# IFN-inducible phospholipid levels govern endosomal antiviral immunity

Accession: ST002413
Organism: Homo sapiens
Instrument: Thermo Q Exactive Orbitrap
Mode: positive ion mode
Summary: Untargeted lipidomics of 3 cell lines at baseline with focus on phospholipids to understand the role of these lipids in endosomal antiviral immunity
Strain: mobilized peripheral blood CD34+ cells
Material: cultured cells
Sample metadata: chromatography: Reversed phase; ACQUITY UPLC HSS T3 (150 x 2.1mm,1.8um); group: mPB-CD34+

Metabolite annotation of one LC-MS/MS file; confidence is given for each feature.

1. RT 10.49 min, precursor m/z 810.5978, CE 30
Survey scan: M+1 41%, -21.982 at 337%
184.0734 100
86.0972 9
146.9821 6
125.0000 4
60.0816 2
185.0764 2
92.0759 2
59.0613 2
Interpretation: C46H85NO8P+; most likely C46H84NO8P as [M+H]+. No structure assigned.
Assigned peaks: 86.0972: C5H12N+; 184.0734: C5H15NO4P+

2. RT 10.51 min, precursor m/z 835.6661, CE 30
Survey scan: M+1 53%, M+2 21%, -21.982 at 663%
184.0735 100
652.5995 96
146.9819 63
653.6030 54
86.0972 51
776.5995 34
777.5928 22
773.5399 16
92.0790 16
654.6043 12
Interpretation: Ion formula C47H93N2NaO6P+; adduct and structure open.
Assigned peaks: 86.0972: C5H12N+; 146.9819: C2H5NaO4P+; 777.5928: C43H83N2NaO6P+ (loss of C4H10)

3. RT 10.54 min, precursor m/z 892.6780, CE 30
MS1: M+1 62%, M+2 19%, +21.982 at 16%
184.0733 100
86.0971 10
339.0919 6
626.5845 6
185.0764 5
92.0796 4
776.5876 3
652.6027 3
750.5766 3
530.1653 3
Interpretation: Fragments are those of a phosphatidylcholine. Mass fits PC 44:5, C52H94NO8P, as [M+H]+.
Assigned peaks: 86.0971: C5H12N+; 184.0733: C5H15NO4P+

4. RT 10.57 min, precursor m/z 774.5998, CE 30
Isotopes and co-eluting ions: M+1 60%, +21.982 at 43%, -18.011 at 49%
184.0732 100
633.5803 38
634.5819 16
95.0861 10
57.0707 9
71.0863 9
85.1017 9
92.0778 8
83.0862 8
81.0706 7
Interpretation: Formula only (level 4): ion C43H85NO8P+; adduct uncertain.
Assigned peaks: 57.0707: C4H9+; 71.0863: C5H11+; 81.0706: C6H9+; 83.0862: C6H11+; 85.1017: C6H13+; 95.0861: C7H11+; 184.0732: C5H15NO4P+

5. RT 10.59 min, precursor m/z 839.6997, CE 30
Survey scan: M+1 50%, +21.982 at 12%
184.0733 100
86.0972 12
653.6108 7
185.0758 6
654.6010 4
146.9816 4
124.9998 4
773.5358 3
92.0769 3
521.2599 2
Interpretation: C49H96N2O6P+; most likely C49H95N2O6P as [M+H]+. No structure assigned.
Assigned peaks: 86.0972: C5H12N+; 184.0733: C5H15NO4P+

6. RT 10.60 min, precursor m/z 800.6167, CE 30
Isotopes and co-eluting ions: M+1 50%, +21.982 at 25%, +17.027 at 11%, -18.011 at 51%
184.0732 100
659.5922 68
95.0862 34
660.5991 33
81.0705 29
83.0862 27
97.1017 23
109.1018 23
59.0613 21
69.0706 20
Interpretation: Ion formula C45H87NO8P+; adduct and structure open. Class: Glycerophospholipids.
Assigned peaks: 69.0706: C5H9+; 81.0705: C6H9+; 83.0862: C6H11+; 95.0862: C7H11+; 97.1017: C7H13+; 109.1018: C8H13+; 184.0732: C5H15NO4P+

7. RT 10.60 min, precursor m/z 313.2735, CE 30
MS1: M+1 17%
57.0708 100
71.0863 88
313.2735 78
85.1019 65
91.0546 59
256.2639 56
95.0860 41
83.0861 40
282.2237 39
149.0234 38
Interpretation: Ion formula C19H37O3+; adduct and structure open. Possibly formed in the source.
Assigned peaks: 57.0708: C4H9+; 71.0863: C5H11+; 83.0861: C6H11+; 85.1019: C6H13+; 91.0546: C7H7+; 95.0860: C7H11+; 313.2735: C19H37O3+ precursor

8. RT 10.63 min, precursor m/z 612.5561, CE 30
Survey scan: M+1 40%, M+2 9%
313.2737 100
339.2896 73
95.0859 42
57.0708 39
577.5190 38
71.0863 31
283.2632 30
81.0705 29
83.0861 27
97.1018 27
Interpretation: Fragments are those of a diacylglycerol. Mass fits DG 16:0_18:1, C37H70O5, as [M+NH4]+.
Assigned peaks: 57.0708: C4H9+; 71.0863: C5H11+; 81.0705: C6H9+; 83.0861: C6H11+; 95.0859: C7H11+; 97.1018: C7H13+

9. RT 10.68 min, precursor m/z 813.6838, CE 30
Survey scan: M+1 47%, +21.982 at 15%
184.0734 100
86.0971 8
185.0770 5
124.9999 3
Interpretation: Level 3: SM 42:2;O2 | C47H93N2O6P | [M+H]+.
Assigned peaks: 86.0971: C5H12N+; 184.0734: C5H15NO4P+

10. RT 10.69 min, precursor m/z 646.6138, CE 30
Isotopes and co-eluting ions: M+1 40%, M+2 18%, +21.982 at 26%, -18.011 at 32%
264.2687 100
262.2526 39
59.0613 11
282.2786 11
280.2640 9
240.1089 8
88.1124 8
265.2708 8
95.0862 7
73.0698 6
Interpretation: Fragments are those of a ceramide. Mass fits Cer 42:3;O2, C42H79NO3, as [M+H]+.
Assigned peaks: 88.1124: C5H14N+; 95.0862: C7H11+; 264.2687: C18H34N+; 280.2640: C18H34NO+

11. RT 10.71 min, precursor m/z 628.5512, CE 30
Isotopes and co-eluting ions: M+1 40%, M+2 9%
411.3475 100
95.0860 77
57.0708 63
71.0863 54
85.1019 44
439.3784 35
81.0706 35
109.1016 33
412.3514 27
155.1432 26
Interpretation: Ion formula C37H74NO6+; adduct and structure open.
Assigned peaks: 57.0708: C4H9+; 71.0863: C5H11+; 81.0706: C6H9+; 85.1019: C6H13+; 95.0860: C7H11+; 109.1016: C8H13+; 155.1432: C10H19O+; 411.3475: C25H47O4+

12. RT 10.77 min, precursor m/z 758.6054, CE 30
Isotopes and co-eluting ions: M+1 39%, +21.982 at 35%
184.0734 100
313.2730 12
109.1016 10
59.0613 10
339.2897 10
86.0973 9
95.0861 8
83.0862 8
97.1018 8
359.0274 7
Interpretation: Ion formula C43H85NO7P+; adduct and structure open.
Assigned peaks: 83.0862: C6H11+; 86.0973: C5H12N+; 95.0861: C7H11+; 97.1018: C7H13+; 109.1016: C8H13+; 184.0734: C5H15NO4P+

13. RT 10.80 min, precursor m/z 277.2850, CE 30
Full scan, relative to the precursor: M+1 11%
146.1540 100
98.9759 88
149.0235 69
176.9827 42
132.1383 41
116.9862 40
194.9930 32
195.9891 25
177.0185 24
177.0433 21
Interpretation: No confident match or formula.

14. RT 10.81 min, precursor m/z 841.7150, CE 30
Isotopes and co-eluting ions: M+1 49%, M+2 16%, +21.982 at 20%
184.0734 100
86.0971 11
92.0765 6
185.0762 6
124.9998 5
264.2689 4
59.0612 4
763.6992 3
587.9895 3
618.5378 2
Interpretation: SM 44:2;O2, C49H97N2O6P, [M+H]+; sphingomyelin by its class-specific fragments.
Assigned peaks: 86.0971: C5H12N+; 124.9998: C2H6O4P+; 184.0734: C5H15NO4P+

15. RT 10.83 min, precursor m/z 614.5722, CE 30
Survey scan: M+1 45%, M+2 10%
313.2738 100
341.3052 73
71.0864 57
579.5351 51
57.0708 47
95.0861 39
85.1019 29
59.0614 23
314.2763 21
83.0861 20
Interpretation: Fragments are those of a diacylglycerol. Mass fits DG 16:0_18:0, C37H72O5, as [M+NH4]+.
Assigned peaks: 57.0708: C4H9+; 71.0864: C5H11+; 83.0861: C6H11+; 85.1019: C6H13+; 95.0861: C7H11+

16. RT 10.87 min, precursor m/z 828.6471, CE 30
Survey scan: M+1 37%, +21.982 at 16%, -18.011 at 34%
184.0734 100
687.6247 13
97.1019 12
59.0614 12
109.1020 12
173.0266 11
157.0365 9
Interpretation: Ion formula C47H91NO8P+; adduct and structure open. Class: Glycerophospholipids.
Assigned peaks: 97.1019: C7H13+; 109.1020: C8H13+; 184.0734: C5H15NO4P+

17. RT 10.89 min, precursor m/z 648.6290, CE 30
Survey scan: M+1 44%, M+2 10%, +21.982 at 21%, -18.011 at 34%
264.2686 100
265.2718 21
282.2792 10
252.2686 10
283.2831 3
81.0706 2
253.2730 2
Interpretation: Head-group and chain ions give ceramide: Cer 18:1;O2/24:1, C42H81NO3, [M+H]+.
Assigned peaks: 252.2686: C17H34N+

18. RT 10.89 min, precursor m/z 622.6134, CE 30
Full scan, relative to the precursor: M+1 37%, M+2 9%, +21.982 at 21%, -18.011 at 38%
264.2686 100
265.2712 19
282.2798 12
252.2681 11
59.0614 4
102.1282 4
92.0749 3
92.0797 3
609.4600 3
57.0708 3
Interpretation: ceramide; Cer 18:1;O2/22:0; C40H79NO3; [M+H]+.
Assigned peaks: 282.2798: C18H36NO+

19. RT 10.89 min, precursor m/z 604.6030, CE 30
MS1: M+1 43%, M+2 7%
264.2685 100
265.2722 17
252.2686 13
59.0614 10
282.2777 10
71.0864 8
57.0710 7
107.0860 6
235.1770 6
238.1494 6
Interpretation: ceramide; Cer 18:1;O2/22:0; C40H79NO3; [M+H-H2O]+. Double-bond positions are not determined.
Assigned peaks: 57.0710: C4H9+; 71.0864: C5H11+; 107.0860: C8H11+; 252.2686: C17H34N+

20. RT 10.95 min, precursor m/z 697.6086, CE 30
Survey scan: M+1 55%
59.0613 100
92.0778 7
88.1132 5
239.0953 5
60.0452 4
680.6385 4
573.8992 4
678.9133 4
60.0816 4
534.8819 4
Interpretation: Ion formula C41H81N2O6+; adduct and structure open. This ion alone may not settle the call.
Assigned peaks: 59.0613: C2H7N2+; 60.0452: C2H6NO+; 60.0816: C3H10N+; 88.1132: C5H14N+

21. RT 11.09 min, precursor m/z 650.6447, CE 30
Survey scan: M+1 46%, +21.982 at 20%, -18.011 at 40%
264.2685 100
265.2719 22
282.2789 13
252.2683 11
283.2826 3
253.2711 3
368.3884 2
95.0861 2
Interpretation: [M+H]+ of Cer 18:1;O2/24:0, C42H83NO3 (rule-based lipid annotation).

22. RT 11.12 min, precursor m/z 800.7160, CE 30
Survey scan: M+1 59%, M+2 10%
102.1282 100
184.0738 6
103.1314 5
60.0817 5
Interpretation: No confident match or formula.

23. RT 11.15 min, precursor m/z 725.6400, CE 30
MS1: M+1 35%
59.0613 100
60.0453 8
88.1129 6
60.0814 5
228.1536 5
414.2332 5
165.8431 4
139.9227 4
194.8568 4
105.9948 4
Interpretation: Ion formula C43H85N2O6+; adduct and structure open. This ion alone may not settle the call.
Assigned peaks: 59.0613: C2H7N2+; 60.0453: C2H6NO+; 60.0814: C3H10N+; 88.1129: C5H14N+

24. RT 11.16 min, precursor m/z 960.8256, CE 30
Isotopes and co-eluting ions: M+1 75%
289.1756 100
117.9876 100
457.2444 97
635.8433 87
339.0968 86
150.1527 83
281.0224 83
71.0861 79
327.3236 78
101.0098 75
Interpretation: No annotation.

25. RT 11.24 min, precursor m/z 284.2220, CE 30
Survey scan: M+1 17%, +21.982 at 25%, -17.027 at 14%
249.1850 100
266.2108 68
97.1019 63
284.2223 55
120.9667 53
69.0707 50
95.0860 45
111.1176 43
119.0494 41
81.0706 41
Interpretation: Ion formula C16H30NO3+; adduct and structure open.
Assigned peaks: 69.0707: C5H9+; 81.0706: C6H9+; 95.0860: C7H11+ (loss of C9H19NO3); 97.1019: C7H13+ (loss of C9H17NO3); 111.1176: C8H15+ (loss of C8H15NO3); 119.0494: C8H7O+ (loss of C8H23NO2); 249.1850: C16H25O2+ (loss of H2O + NH3); 284.2223: C16H30NO3+ precursor

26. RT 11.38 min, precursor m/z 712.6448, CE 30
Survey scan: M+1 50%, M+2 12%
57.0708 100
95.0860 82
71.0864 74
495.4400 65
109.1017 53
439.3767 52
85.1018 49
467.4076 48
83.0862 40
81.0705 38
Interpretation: [M+NH4]+ of TG 40:0, C43H82O6 (rule-based lipid annotation). Only the total of carbons and double bonds is known.
Assigned peaks: 57.0708: C4H9+; 71.0864: C5H11+; 81.0705: C6H9+; 83.0862: C6H11+; 85.1018: C6H13+; 95.0860: C7H11+; 109.1017: C8H13+

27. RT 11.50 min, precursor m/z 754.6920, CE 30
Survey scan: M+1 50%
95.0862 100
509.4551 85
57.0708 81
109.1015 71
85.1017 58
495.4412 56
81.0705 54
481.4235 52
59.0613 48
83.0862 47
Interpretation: Ion formula C46H92NO6+; adduct and structure open.
Assigned peaks: 57.0708: C4H9+; 81.0705: C6H9+; 83.0862: C6H11+; 85.1017: C6H13+; 95.0862: C7H11+; 109.1015: C8H13+

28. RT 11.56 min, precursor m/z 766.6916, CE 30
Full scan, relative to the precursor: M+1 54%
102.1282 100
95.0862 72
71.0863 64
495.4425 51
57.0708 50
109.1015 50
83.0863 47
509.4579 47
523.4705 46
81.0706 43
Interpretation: Ion formula C47H92NO6+; adduct and structure open. Class: Glycerolipids.
Assigned peaks: 57.0708: C4H9+; 71.0863: C5H11+; 81.0706: C6H9+; 83.0863: C6H11+; 95.0862: C7H11+; 109.1015: C8H13+; 495.4425: C31H59O4+; 509.4579: C32H61O4+

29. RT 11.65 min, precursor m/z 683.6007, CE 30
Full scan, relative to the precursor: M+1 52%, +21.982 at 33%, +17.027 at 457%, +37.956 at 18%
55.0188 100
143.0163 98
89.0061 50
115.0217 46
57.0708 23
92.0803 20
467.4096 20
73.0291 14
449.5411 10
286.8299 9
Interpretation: No confident match or formula.

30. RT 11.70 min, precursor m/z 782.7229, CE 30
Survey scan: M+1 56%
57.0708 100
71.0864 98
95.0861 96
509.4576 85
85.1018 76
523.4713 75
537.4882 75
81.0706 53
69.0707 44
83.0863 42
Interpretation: Lipid: TG 45:0 (C48H92O6, [M+NH4]+).
Assigned peaks: 57.0708: C4H9+; 69.0707: C5H9+; 71.0864: C5H11+; 81.0706: C6H9+; 83.0863: C6H11+; 85.1018: C6H13+; 95.0861: C7H11+; 509.4576: C32H61O4+

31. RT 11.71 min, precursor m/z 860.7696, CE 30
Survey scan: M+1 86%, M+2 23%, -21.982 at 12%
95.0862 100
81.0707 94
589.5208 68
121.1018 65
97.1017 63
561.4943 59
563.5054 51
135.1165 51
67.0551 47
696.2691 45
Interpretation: C54H102NO6+; most likely C54H98O6 as [M+NH4]+. No structure assigned.
Assigned peaks: 67.0551: C5H7+; 81.0707: C6H9+; 95.0862: C7H11+; 97.1017: C7H13+; 121.1018: C9H13+; 135.1165: C10H15+; 563.5054: C36H67O4+; 589.5208: C38H69O4+

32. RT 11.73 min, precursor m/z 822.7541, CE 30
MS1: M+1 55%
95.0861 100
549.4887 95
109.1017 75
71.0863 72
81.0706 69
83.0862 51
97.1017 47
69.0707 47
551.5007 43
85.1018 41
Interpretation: Lipid: TG 48:1 (C51H96O6, [M+NH4]+).
Assigned peaks: 69.0707: C5H9+; 71.0863: C5H11+; 81.0706: C6H9+; 83.0862: C6H11+; 85.1018: C6H13+; 95.0861: C7H11+; 97.1017: C7H13+; 109.1017: C8H13+; 549.4887: C35H65O4+

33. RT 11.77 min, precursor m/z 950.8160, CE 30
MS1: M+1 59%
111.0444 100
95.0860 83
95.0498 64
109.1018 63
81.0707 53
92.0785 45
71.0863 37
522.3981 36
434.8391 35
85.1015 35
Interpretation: Ion formula C61H108NO6+; adduct and structure open.
Assigned peaks: 71.0863: C5H11+; 81.0707: C6H9+; 85.1015: C6H13+; 95.0498: C6H7O+; 95.0860: C7H11+; 109.1018: C8H13+; 111.0444: C6H7O2+

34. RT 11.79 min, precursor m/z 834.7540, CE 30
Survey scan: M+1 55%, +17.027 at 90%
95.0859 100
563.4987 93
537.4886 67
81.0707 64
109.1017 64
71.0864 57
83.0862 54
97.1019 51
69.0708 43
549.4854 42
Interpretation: C52H100NO6+; most likely C52H96O6 as [M+NH4]+. No structure assigned. Class: Glycerolipids.
Assigned peaks: 69.0708: C5H9+; 71.0864: C5H11+; 81.0707: C6H9+; 83.0862: C6H11+; 95.0859: C7H11+; 97.1019: C7H13+; 109.1017: C8H13+; 537.4886: C34H65O4+

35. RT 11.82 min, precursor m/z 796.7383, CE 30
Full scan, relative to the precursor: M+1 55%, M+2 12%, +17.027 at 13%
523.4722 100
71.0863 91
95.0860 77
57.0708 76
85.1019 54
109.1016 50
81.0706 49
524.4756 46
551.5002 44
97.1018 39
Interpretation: Level 3: TG 46:0 | C49H94O6 | [M+NH4]+. Sum composition; the individual chains are not resolved.
Assigned peaks: 57.0708: C4H9+; 71.0863: C5H11+; 81.0706: C6H9+; 85.1019: C6H13+; 95.0860: C7H11+; 97.1018: C7H13+; 109.1016: C8H13+

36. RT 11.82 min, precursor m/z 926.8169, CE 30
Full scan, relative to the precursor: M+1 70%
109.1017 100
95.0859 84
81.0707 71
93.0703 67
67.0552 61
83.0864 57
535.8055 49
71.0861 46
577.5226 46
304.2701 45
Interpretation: Tentative composition C59H108NO6+.
Assigned peaks: 67.0552: C5H7+; 71.0861: C5H11+; 81.0707: C6H9+; 83.0864: C6H11+; 93.0703: C7H9+; 95.0859: C7H11+; 109.1017: C8H13+; 577.5226: C37H69O4+

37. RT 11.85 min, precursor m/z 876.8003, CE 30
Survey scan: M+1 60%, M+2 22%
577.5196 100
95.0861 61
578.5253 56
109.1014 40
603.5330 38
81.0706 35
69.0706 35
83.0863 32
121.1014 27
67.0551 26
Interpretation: C55H106NO6+; most likely C55H102O6 as [M+NH4]+. No structure assigned. Class: Glycerolipids.
Assigned peaks: 67.0551: C5H7+; 69.0706: C5H9+; 81.0706: C6H9+; 83.0863: C6H11+; 95.0861: C7H11+; 109.1014: C8H13+; 121.1014: C9H13+; 577.5196: C37H69O4+

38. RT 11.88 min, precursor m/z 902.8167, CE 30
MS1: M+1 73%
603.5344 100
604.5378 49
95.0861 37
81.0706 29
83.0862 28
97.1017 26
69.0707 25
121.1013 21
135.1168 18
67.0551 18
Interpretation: Level 3: TG 54:3 | C57H104O6 | [M+NH4]+.
Assigned peaks: 67.0551: C5H7+; 69.0707: C5H9+; 81.0706: C6H9+; 83.0862: C6H11+; 95.0861: C7H11+; 97.1017: C7H13+; 121.1013: C9H13+; 135.1168: C10H15+
